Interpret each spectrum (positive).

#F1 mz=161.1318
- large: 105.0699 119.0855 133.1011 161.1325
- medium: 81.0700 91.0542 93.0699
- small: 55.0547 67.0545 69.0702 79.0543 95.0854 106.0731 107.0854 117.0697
Composition C12H17+; not identified further. Estimated probability 0.99. Retention 308 s.
Annotated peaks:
  161.1325 C12H17+ precursor
  133.1011 C10H13+ (loss of C2H4)
  119.0855 C9H11+ (loss of C3H6)
  117.0697 C9H9+ (loss of C3H8)
  107.0854 C8H11+ (loss of C4H6)
  105.0699 C8H9+ (loss of C4H8)
  95.0854 C7H11+ (loss of C5H6)
  93.0699 C7H9+ (loss of C5H8)
  91.0542 C7H7+ (loss of C5H10)
  81.0700 C6H9+ (loss of C6H8)
  79.0543 C6H7+ (loss of C6H10)
  69.0702 C5H9+ (loss of C7H8)
  67.0545 C5H7+ (loss of C7H10)
  55.0547 C4H7+

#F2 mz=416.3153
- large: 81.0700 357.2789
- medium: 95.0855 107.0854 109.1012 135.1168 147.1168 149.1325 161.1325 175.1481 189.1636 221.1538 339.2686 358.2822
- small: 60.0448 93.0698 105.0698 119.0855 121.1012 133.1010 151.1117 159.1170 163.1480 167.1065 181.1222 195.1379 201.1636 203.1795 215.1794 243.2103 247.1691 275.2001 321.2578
Composition C26H42NO3+; not identified further. Estimated probability 0.96. Retention 308 s.
Annotated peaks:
  357.2789 C24H37O2+ (loss of C2H5NO)
  339.2686 C24H35O+ (loss of C2H7NO2)
  321.2578 C24H33+ (loss of C2H9NO3)
  275.2001 C18H27O2+
  247.1691 C16H23O2+
  243.2103 C18H27+
  221.1538 C14H21O2+
  215.1794 C16H23+
  203.1795 C15H23+
  201.1636 C15H21+
  195.1379 C12H19O2+
  189.1636 C14H21+
  181.1222 C11H17O2+
  175.1481 C13H19+
  167.1065 C10H15O2+
  163.1480 C12H19+
  161.1325 C12H17+
  159.1170 C12H15+
  151.1117 C10H15O+
  149.1325 C11H17+
  147.1168 C11H15+
  135.1168 C10H15+
  133.1010 C10H13+
  121.1012 C9H13+
  119.0855 C9H11+
  109.1012 C8H13+
  107.0854 C8H11+
  105.0698 C8H9+
  95.0855 C7H11+
  93.0698 C7H9+
  81.0700 C6H9+
  60.0448 C2H6NO+

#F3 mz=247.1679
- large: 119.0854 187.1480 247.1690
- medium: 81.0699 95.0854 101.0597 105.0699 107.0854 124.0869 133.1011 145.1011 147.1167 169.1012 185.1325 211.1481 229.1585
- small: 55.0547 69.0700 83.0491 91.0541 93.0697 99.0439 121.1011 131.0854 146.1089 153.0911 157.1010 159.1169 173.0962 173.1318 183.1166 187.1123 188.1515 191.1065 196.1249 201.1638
Composition C16H23O2+; not identified further. Estimated probability 1.00. Retention 308 s.
Annotated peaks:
  247.1690 C16H23O2+ precursor
  229.1585 C16H21O+ (loss of H2O)
  211.1481 C16H19+ (loss of 2 H2O)
  201.1638 C15H21+ (loss of CH2O2)
  191.1065 C12H15O2+ (loss of C4H8)
  187.1480 C14H19+ (loss of C2H4O2)
  187.1123 C13H15O+ (loss of C3H8O)
  185.1325 C14H17+ (loss of C2H6O2)
  183.1166 C14H15+ (loss of C2H8O2)
  173.1318 C13H17+ (loss of C3H6O2)
  173.0962 C12H13O+ (loss of C4H10O)
  169.1012 C13H13+ (loss of C3H10O2)
  159.1169 C12H15+ (loss of C4H8O2)
  157.1010 C12H13+ (loss of C4H10O2)
  153.0911 C9H13O2+ (loss of C7H10)
  147.1167 C11H15+
  145.1011 C11H13+
  133.1011 C10H13+
  131.0854 C10H11+
  121.1011 C9H13+
  119.0854 C9H11+
  107.0854 C8H11+
  105.0699 C8H9+
  101.0597 C5H9O2+
  99.0439 C5H7O2+
  95.0854 C7H11+
  93.0697 C7H9+
  91.0541 C7H7+
  83.0491 C5H7O+
  81.0699 C6H9+
  69.0700 C5H9+
  55.0547 C4H7+

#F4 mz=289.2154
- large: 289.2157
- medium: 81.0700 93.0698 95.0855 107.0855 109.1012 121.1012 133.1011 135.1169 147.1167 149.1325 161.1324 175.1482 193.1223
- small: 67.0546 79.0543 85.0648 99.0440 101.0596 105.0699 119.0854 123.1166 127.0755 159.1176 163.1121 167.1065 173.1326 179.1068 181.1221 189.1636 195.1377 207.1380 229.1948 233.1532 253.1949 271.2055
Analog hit: ChenoDeoxyCholic acid | CC(CCC(=O)O)C1CCC2C3C(O)CC4CC(O)CCC4(C)C3CCC12C | [M+H-2H2O]+ | delta -68.0626 | -C5H8. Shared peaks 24, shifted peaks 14. That gives C19H29O2+. The scaffold is a hypothesis. Retention 309 s.
Annotated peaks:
  289.2157 C19H29O2+ precursor
  271.2055 C19H27O+ (loss of H2O)
  253.1949 C19H25+ (loss of 2 H2O)
  233.1532 C15H21O2+ (loss of C4H8)
  229.1948 C17H25+ (loss of C2H4O2)
  207.1380 C13H19O2+ (loss of C6H10)
  195.1377 C12H19O2+ (loss of C7H10)
  193.1223 C12H17O2+ (loss of C7H12)
  189.1636 C14H21+
  181.1221 C11H17O2+
  179.1068 C11H15O2+
  175.1482 C13H19+
  173.1326 C13H17+
  167.1065 C10H15O2+
  161.1324 C12H17+
  159.1176 C12H15+
  149.1325 C11H17+
  147.1167 C11H15+
  135.1169 C10H15+
  133.1011 C10H13+
  127.0755 C7H11O2+
  123.1166 C9H15+
  121.1012 C9H13+
  119.0854 C9H11+
  109.1012 C8H13+
  107.0855 C8H11+
  105.0699 C8H9+
  101.0596 C5H9O2+
  99.0440 C5H7O2+
  95.0855 C7H11+
  93.0698 C7H9+
  81.0700 C6H9+
  79.0543 C6H7+
  67.0546 C5H7+

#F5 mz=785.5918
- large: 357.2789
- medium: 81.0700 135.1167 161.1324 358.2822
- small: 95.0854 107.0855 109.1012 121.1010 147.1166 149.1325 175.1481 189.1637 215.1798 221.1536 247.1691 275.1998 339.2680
Composition C48H81O8+; not identified further. Class: Steroids and steroid derivatives. Estimated probability 1.00. Retention 310 s.
Chance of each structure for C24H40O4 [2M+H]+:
  Hyodeoxycholic acid, CC(CCC(=O)O)C1CCC2C3CC(O)C4CC(O)CCC4(C)C3CCC12C, p=0.30
  ChenoDeoxyCholic acid, CC(CCC(=O)O)C1CCC2C3C(O)CC4CC(O)CCC4(C)C3CCC12C, p=0.12
  CC(CCC(=O)O)C1CCC2C3CCC4CC(O)CCC4(C)C3C(O)CC12C, p=0.04
  none of these, p=0.54
Annotated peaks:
  357.2789 C24H37O2+
  339.2680 C24H35O+
  275.1998 C18H27O2+
  247.1691 C16H23O2+
  221.1536 C14H21O2+
  215.1798 C16H23+
  189.1637 C14H21+
  175.1481 C13H19+
  161.1324 C12H17+
  149.1325 C11H17+
  147.1166 C11H15+
  135.1167 C10H15+
  121.1010 C9H13+
  109.1012 C8H13+
  107.0855 C8H11+
  95.0854 C7H11+
  81.0700 C6H9+

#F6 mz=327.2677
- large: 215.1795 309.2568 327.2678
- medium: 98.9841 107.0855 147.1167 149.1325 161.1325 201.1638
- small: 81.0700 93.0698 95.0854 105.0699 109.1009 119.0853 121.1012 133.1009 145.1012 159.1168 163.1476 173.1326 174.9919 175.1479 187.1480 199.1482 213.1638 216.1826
Composition C23H35O+; not identified further. Estimated probability 0.91. Retention 311 s.
Annotated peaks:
  327.2678 C23H35O+ precursor
  309.2568 C23H33+ (loss of H2O)
  215.1795 C16H23+
  213.1638 C16H21+
  201.1638 C15H21+
  199.1482 C15H19+
  187.1480 C14H19+
  175.1479 C13H19+
  173.1326 C13H17+
  163.1476 C12H19+
  161.1325 C12H17+
  159.1168 C12H15+
  149.1325 C11H17+
  147.1167 C11H15+
  145.1012 C11H13+
  133.1009 C10H13+
  121.1012 C9H13+
  119.0853 C9H11+
  109.1009 C8H13+
  107.0855 C8H11+
  105.0699 C8H9+
  95.0854 C7H11+
  93.0698 C7H9+
  81.0700 C6H9+

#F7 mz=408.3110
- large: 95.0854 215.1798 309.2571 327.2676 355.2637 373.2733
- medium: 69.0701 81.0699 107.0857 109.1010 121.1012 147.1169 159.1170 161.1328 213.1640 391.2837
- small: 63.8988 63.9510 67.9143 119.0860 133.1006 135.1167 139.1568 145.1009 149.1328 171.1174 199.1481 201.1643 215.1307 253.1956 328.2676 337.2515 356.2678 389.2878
Composition C24H42NO4+; not identified further. Class: Steroids and steroid derivatives. Estimated probability 1.00. Retention 312 s.
Annotated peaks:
  391.2837 C24H39O4+ (loss of NH3)
  373.2733 C24H37O3+ (loss of H2O + NH3)
  355.2637 C24H35O2+ (loss of 2 H2O + NH3)
  337.2515 C24H33O+ (loss of H9NO3)
  327.2676 C23H35O+ (loss of CH7NO3)
  309.2571 C23H33+ (loss of CH9NO4)
  215.1798 C16H23+
  213.1640 C16H21+
  201.1643 C15H21+
  199.1481 C15H19+
  171.1174 C13H15+
  161.1328 C12H17+
  159.1170 C12H15+
  149.1328 C11H17+
  147.1169 C11H15+
  145.1009 C11H13+
  135.1167 C10H15+
  133.1006 C10H13+
  121.1012 C9H13+
  119.0860 C9H11+
  109.1010 C8H13+
  107.0857 C8H11+
  95.0854 C7H11+
  81.0699 C6H9+
  69.0701 C5H9+

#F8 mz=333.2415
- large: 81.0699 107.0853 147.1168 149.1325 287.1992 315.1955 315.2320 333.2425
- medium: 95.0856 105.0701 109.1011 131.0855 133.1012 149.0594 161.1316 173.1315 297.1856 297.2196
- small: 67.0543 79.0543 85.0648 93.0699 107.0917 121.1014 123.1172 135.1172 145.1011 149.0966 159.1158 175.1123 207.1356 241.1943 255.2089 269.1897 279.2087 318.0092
Composition C21H33O3+; not identified further. Estimated probability 1.00. Retention 314 s.
Chance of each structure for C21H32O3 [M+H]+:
  Alfaxalone, CC(=O)C1CCC2C3CCC4CC(O)CCC4(C)C3C(=O)CC12C, p=0.14
  5beta-dihydrodeoxycorticosterone, CC12CCC(=O)CC1CCC1C2CCC2(C)C(C(=O)CO)CCC12, p=0.10
  CC(O)C1CCC2C3C(=O)C=C4CC(O)CCC4(C)C3CCC12C, p=0.07
  oxymetholone, CC12CC(=CO)C(=O)CC1CCC1C2CCC2(C)C1CCC2(C)O, p=0.05
  none of these, p=0.64
Annotated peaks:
  333.2425 C21H33O3+ precursor
  315.2320 C21H31O2+ (loss of H2O)
  287.1992 C19H27O2+ (loss of C2H6O)
  269.1897 C19H25O+ (loss of C2H8O2)
  241.1943 C18H25+ (loss of C3H8O3)
  175.1123 C12H15O+
  173.1315 C13H17+
  161.1316 C12H17+
  159.1158 C12H15+
  149.1325 C11H17+
  149.0966 C10H13O+
  149.0594 C9H9O2+
  147.1168 C11H15+
  145.1011 C11H13+
  135.1172 C10H15+
  133.1012 C10H13+
  131.0855 C10H11+
  123.1172 C9H15+
  121.1014 C9H13+
  109.1011 C8H13+
  107.0853 C8H11+
  105.0701 C8H9+
  95.0856 C7H11+
  93.0699 C7H9+
  85.0648 C5H9O+
  81.0699 C6H9+
  79.0543 C6H7+
  67.0543 C5H7+

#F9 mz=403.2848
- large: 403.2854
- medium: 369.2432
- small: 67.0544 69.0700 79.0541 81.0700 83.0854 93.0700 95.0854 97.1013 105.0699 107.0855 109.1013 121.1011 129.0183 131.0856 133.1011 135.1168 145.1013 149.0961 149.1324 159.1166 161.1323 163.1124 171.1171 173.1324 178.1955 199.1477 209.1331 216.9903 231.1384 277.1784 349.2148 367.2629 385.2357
Composition C25H39O4+; not identified further. Estimated probability 0.99. Retention 314 s.
Annotated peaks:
  403.2854 C25H39O4+ precursor
  369.2432 C24H33O3+ (loss of CH6O)
  367.2629 C25H35O2+ (loss of 2 H2O)
  231.1384 C15H19O2+
  209.1331 C16H17+
  199.1477 C15H19+
  173.1324 C13H17+
  171.1171 C13H15+
  163.1124 C11H15O+
  161.1323 C12H17+
  159.1166 C12H15+
  149.1324 C11H17+
  149.0961 C10H13O+
  145.1013 C11H13+
  135.1168 C10H15+
  133.1011 C10H13+
  131.0856 C10H11+
  129.0183 C5H5O4+
  121.1011 C9H13+
  109.1013 C8H13+
  107.0855 C8H11+
  105.0699 C8H9+
  97.1013 C7H13+
  95.0854 C7H11+
  93.0700 C7H9+
  83.0854 C6H11+
  81.0700 C6H9+
  79.0541 C6H7+
  69.0700 C5H9+
  67.0544 C5H7+

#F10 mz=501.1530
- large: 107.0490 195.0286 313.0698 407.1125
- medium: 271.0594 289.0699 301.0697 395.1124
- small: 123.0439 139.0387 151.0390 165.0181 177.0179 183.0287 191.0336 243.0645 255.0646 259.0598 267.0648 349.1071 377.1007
Likely formula C29H24O8 ([M+H]+, ion C29H25O8+). Estimated probability 0.97. Retention 315 s.
Chance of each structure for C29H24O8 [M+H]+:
  gericudranin D, O=C1c2c(O)c(Cc3ccc(O)cc3)c(O)c(Cc3ccc(O)cc3)c2OC(c2ccc(O)cc2)C1O, p=0.14
  none of these, p=0.86
Annotated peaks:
  407.1125 C23H19O7+ (loss of C6H6O)
  395.1124 C22H19O7+
  377.1007 C22H17O6+
  349.1071 C21H17O5+
  313.0698 C17H13O6+
  301.0697 C16H13O6+
  289.0699 C15H13O6+
  271.0594 C15H11O5+
  267.0648 C16H11O4+
  259.0598 C14H11O5+
  255.0646 C15H11O4+
  243.0645 C14H11O4+
  195.0286 C9H7O5+
  191.0336 C10H7O4+
  183.0287 C8H7O5+
  177.0179 C9H5O4+
  165.0181 C8H5O4+
  151.0390 C8H7O3+
  139.0387 C7H7O3+
  123.0439 C7H7O2+
  107.0490 C7H7O+

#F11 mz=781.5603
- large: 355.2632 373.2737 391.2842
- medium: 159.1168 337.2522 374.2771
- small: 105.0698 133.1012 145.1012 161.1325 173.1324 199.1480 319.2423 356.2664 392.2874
Composition C48H77O8+; not identified further. Estimated probability 0.98. Retention 316 s.
Annotated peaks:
  391.2842 C24H39O4+
  373.2737 C24H37O3+
  355.2632 C24H35O2+
  337.2522 C24H33O+
  319.2423 C24H31+
  199.1480 C15H19+
  173.1324 C13H17+
  161.1325 C12H17+
  159.1168 C12H15+
  145.1012 C11H13+
  133.1012 C10H13+
  105.0698 C8H9+

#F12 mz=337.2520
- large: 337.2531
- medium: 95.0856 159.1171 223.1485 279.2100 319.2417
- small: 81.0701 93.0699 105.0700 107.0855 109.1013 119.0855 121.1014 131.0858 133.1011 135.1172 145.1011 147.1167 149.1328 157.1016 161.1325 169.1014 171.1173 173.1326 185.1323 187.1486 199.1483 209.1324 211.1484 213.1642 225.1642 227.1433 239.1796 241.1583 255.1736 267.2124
Tentative composition C24H33O+. Estimated probability 0.77. Retention 316 s.
Annotated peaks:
  337.2531 C24H33O+ precursor
  319.2417 C24H31+ (loss of H2O)
  279.2100 C21H27+ (loss of C3H6O)
  255.1736 C18H23O+ (loss of C6H10)
  241.1583 C17H21O+ (loss of C7H12)
  239.1796 C18H23+ (loss of C6H10O)
  227.1433 C16H19O+
  225.1642 C17H21+
  223.1485 C17H19+
  213.1642 C16H21+
  211.1484 C16H19+
  209.1324 C16H17+
  199.1483 C15H19+
  187.1486 C14H19+
  185.1323 C14H17+
  173.1326 C13H17+
  171.1173 C13H15+
  169.1014 C13H13+
  161.1325 C12H17+
  159.1171 C12H15+
  157.1016 C12H13+
  149.1328 C11H17+
  147.1167 C11H15+
  145.1011 C11H13+
  135.1172 C10H15+
  133.1011 C10H13+
  131.0858 C10H11+
  121.1014 C9H13+
  119.0855 C9H11+
  109.1013 C8H13+
  107.0855 C8H11+
  105.0700 C8H9+
  95.0856 C7H11+
  93.0699 C7H9+
  81.0701 C6H9+

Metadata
Source: Rattus norvegicus
MS platform: maXis
Preparation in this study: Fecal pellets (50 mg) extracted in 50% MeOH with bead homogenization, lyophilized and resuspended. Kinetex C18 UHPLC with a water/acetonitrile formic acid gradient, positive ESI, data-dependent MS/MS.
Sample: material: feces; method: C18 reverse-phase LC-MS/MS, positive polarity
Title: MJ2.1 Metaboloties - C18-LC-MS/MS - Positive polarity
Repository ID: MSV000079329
